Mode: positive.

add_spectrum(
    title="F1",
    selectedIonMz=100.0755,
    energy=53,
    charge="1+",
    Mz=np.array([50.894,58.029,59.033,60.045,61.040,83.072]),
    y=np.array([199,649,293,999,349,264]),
    assignment=["","C2H4NO+ (C3H6 lost)","","C2H6NO+ (C3H4 lost)","",""]
)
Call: Ion formula C5H10NO+; adduct and structure open. RT = 1468 s

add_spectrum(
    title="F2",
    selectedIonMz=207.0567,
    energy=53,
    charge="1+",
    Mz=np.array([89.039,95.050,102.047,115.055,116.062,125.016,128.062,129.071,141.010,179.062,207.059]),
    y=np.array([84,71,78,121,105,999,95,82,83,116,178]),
    assignment=["C7H5+","C6H7O+","","C9H7+ (C3H5ClO lost)","C9H8+•","C7H6Cl+ (C5H6O lost)","","C10H9+ (C2H3ClO lost)","C7H6ClO+ (C5H6 lost)","C11H12Cl+ (CO lost)","C12H12ClO+ (precursor)"]
)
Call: Ion formula C12H12ClO+; adduct and structure open. RT = 1481 s

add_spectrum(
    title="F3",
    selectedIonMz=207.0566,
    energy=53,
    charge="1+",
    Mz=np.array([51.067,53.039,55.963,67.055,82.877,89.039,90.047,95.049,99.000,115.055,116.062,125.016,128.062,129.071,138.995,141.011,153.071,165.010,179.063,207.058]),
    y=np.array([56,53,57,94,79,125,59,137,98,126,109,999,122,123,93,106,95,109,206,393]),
    assignment=["","C4H5+","","C5H7+","","C7H5+","","C6H7O+","C5H4Cl+","C9H7+ (C3H5ClO lost)","C9H8+•","C7H6Cl+ (C5H6O lost)","C10H8+•","C10H9+ (C2H3ClO lost)","C7H4ClO+ (C5H8 lost)","C7H6ClO+ (C5H6 lost)","C12H9+ (H3ClO lost)","C9H6ClO+ (C3H6 lost)","C11H12Cl+ (CO lost)","C12H12ClO+ (precursor)"]
)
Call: Ion formula C12H12ClO+; adduct and structure open. RT = 1504 s.
Candidates for C12H13ClO2 [M+H-H2O]+, with the chance of each: 2-(2-chlorophenyl)-2-hydroxycyclohexan-1-one, O=C1CCCCC1(O)c1ccccc1Cl (15%) | other (85%)

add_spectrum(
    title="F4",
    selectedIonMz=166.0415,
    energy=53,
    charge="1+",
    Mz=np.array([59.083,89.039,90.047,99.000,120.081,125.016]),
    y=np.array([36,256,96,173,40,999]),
    assignment=["","C7H5+ (C2H4ClN lost)","","C5H4Cl+ (C4H5N lost)","","C7H6Cl+ (C2H3N lost)"]
)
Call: Ion formula C9H9ClN+; adduct and structure open. Likely class: Benzene and substituted derivatives. RT = 1481 s

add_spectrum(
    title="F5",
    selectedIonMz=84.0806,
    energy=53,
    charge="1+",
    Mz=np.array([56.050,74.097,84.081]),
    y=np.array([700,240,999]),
    assignment=["C3H6N+ (C2H4 lost)","","C5H10N+ (precursor)"]
)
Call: Ion formula C5H10N+; adduct and structure open. RT = 1474 s.
Candidates for C5H11NO [M+H-H2O]+, with the chance of each: N-Butylformamide, CCCCNC=O (17%) | Diethylformamide, CCN(C=O)CC (3%) | other (80%)

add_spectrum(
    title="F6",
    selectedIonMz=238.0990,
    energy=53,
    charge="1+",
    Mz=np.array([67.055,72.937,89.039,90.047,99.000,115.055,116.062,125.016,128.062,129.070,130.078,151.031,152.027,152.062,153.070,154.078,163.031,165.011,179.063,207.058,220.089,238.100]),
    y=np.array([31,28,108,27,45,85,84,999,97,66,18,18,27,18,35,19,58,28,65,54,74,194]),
    assignment=["C5H7+","","C7H5+","","C5H4Cl+","C9H7+","","C7H6Cl+ chlorobenzyl","","C10H9+","","C9H8Cl+ (C4H9NO lost)","C8H7ClN+ (C5H10O lost)","","","","C10H8Cl+ (C3H9NO lost)","C9H6ClO+ (C4H11N lost)","","","","C13H17ClNO+ (precursor)"]
)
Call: Level 2: Ketamine | C13H16ClNO | [M+H]+ | CNC1(c2ccccc2Cl)CCCCC1=O. (Benzenoids / Benzene and substituted derivatives). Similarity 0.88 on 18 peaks. RT = 1464 s

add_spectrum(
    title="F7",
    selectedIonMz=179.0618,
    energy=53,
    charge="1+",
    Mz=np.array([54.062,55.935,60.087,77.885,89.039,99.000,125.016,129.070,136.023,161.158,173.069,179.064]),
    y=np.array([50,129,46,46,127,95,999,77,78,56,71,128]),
    assignment=["","","","","C7H5+ (C4H7Cl lost)","C5H4Cl+ (C6H8 lost)","C7H6Cl+ (C4H6 lost)","C10H9+ (CH3Cl lost)","","","","C11H12Cl+ (precursor)"]
)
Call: Ion formula C11H12Cl+; adduct and structure open. Likely class: Benzene and substituted derivatives. RT = 1461 s

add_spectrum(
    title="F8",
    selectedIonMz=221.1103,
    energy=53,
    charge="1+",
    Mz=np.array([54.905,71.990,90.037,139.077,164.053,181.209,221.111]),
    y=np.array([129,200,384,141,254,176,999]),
    assignment=["","C2H2NS+","C3H8NS+","","C9H10NS+ (C3H7N lost)","","C12H17N2S+ (precursor)"]
)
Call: Xylazine, Cc1cccc(C)c1NC1=NCCCS1 or a close isomer (C12H16N2S, [M+H]+). Likely class: Benzene and substituted derivatives. RT = 1458 s.
Candidates for C12H16N2S [M+H]+, with the chance of each: Xylazine, Cc1cccc(C)c1NC1=NCCCS1 (44%) | other (56%)

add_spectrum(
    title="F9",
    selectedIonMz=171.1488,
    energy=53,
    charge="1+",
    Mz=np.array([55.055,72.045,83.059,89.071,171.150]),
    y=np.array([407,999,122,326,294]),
    assignment=["C4H7+","C3H6NO+ (C6H13N lost)","","C3H9N2O+ (C6H10 lost)","C9H19N2O+ (precursor)"]
)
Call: C9H19N2O+; most likely C9H18N2O as [M+H]+. No structure assigned. RT = 1500 s.
Candidates for C9H18N2O [M+H]+, with the chance of each: 3-Cyclohexyl-1,1-dimethylurea, CN(C)C(=O)NC1CCCCC1 (33%) | N,N,4,4,6-pentamethyl-5,6-dihydro-1,3-oxazin-2-amine, CC1CC(C)(C)N=C(N(C)C)O1 (5%) | other (62%)

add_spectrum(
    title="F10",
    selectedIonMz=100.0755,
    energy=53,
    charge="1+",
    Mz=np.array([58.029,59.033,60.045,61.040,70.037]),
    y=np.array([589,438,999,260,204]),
    assignment=["C2H4NO+ (C3H6 lost)","","C2H6NO+ (C3H4 lost)","",""]
)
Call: Ion formula C5H10NO+; adduct and structure open. RT = 1491 s

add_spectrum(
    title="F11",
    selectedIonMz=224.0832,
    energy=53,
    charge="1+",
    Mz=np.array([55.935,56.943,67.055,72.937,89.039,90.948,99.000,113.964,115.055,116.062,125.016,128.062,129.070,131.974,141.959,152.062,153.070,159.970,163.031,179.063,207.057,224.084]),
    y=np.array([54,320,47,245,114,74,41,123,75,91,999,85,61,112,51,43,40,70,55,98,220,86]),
    assignment=["","","C5H7+","","C7H5+","","C5H4Cl+","","C9H7+","","C7H6Cl+ (C5H9NO lost)","","C10H9+ (C2H6ClNO lost)","","","","","","C10H8Cl+ (C2H7NO lost)","C11H12Cl+ (CH3NO lost)","C12H12ClO+ (NH3 lost)","C12H15ClNO+ (precursor)"]
)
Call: Ion formula C12H15ClNO+; adduct and structure open. Likely class: Benzene and substituted derivatives. RT = 1490 s

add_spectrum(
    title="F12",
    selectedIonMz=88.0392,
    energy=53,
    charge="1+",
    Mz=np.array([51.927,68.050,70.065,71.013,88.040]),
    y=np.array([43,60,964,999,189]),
    assignment=["","","","C3H3O2+ (NH3 lost)","C3H6NO2+ (precursor)"]
)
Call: Ion formula C3H6NO2+; adduct and structure open. RT = 1471 s

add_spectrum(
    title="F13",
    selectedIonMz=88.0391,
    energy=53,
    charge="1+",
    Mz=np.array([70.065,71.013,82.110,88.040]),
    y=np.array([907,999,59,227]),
    assignment=["","C3H3O2+ (NH3 lost)","","C3H6NO2+ (precursor)"]
)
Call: Ion formula C3H6NO2+; adduct and structure open. RT = 1494 s

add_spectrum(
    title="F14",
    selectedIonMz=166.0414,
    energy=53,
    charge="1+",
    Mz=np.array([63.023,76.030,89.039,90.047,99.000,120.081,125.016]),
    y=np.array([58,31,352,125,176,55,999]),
    assignment=["C5H3+","","C7H5+ (C2H4ClN lost)","C7H6+•","C5H4Cl+ (C4H5N lost)","","C7H6Cl+ (C2H3N lost)"]
)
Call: Ion formula C9H9ClN+; adduct and structure open. Likely class: Benzene and substituted derivatives. RT = 1504 s

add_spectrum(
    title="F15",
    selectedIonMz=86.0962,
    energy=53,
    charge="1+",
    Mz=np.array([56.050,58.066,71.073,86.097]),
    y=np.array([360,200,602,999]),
    assignment=["C3H6N+ (C2H6 lost)","C3H8N+ (C2H4 lost)","","C5H12N+ (precursor)"]
)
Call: Ion formula C5H12N+; adduct and structure open. Likely class: Organonitrogen compounds. RT = 1474 s

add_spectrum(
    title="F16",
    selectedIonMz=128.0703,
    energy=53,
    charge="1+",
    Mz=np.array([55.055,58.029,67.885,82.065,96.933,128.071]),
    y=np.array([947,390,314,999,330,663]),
    assignment=["C4H7+ (C2H3NO2 lost)","C2H4NO+ (C4H6O lost)","","C5H8N+ (CH2O2 lost)","","C6H10NO2+ (precursor)"]
)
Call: Ion formula C6H10NO2+; adduct and structure open. RT = 1474 s.
Candidates for C6H9NO2 [M+H]+, with the chance of each: 2,3,4,5-tetrahydropyridine-2-carboxylic acid, O=C(O)C1CCCC=N1 (24%) | 4-Methylene-proline, C=C1CNC(C(=O)O)C1 (10%) | 3-azabicyclo[3.1.0]hexane-2-carboxylic acid, O=C(O)C1NCC2CC21 (4%) | other (62%)

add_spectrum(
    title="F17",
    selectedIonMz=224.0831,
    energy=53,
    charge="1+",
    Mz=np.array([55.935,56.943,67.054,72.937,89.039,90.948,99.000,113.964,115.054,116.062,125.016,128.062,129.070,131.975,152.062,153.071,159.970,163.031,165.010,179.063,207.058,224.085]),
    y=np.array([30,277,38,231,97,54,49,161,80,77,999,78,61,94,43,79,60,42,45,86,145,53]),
    assignment=["","","","","C7H5+","","C5H4Cl+","","C9H7+","","C7H6Cl+ (C5H9NO lost)","","C10H9+ (C2H6ClNO lost)","","","","","C10H8Cl+ (C2H7NO lost)","C9H6ClO+ (C3H9N lost)","C11H12Cl+ (CH3NO lost)","C12H12ClO+ (NH3 lost)","C12H15ClNO+ (precursor)"]
)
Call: Ion formula C12H15ClNO+; adduct and structure open. Likely class: Benzene and substituted derivatives. RT = 1467 s

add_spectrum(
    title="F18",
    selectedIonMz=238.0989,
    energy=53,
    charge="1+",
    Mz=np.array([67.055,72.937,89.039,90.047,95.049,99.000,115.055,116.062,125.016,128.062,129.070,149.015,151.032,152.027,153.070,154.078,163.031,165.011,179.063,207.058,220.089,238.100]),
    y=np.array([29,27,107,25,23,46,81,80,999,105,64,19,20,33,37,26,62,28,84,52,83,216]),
    assignment=["C5H7+","","C7H5+","","","C5H4Cl+","C9H7+","","C7H6Cl+ chlorobenzyl","C10H8+•","C10H9+","C9H6Cl+ (C4H11NO lost)","C9H8Cl+ (C4H9NO lost)","C8H7ClN+ (C5H10O lost)","","","C10H8Cl+ (C3H9NO lost)","C9H6ClO+ (C4H11N lost)","","","","C13H17ClNO+ (precursor)"]
)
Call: [M+H]+ of Ketamine (C13H16ClNO); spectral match. C1CCCC(=O)C1(NC)c1ccccc1Cl. Compound class: Benzene and substituted derivatives. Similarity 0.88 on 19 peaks. RT = 1487 s

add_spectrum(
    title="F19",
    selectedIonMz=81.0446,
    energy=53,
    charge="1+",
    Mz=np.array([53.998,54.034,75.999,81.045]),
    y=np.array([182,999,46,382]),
    assignment=["","C3H4N+ (HCN lost)","","C4H5N2+ (precursor)"]
)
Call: C4H5N2+; most likely C4H4N2 as [M+H]+. No structure assigned. RT = 1497 s.
Candidates for C4H4N2 [M+H]+, with the chance of each: Pyrimidine, c1cncnc1 (37%) | Pyrazine, c1cnccn1 (27%) | Pyridazine, c1ccnnc1 (10%) | other (26%)

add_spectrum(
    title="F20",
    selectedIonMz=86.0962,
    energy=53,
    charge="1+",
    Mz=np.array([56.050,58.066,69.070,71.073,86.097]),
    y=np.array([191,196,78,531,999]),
    assignment=["C3H6N+ (C2H6 lost)","C3H8N+ (C2H4 lost)","C5H9+ (NH3 lost)","","C5H12N+ (precursor)"]
)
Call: Ion formula C5H12N+; adduct and structure open. Likely class: Organonitrogen compounds. RT = 1497 s

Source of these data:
Organism or sample type: Rattus norvegicus
Acquired on: Thermo Q Exactive Orbitrap
Preparation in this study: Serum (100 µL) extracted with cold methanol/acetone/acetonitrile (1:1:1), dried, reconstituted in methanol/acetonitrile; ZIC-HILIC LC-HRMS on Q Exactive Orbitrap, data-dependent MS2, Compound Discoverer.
Sample: health: chronic social isolation (depression model); time: 3 weeks treatment; treatment: vehicle (saline); material: serum; group: Chronic social isolation
Dataset: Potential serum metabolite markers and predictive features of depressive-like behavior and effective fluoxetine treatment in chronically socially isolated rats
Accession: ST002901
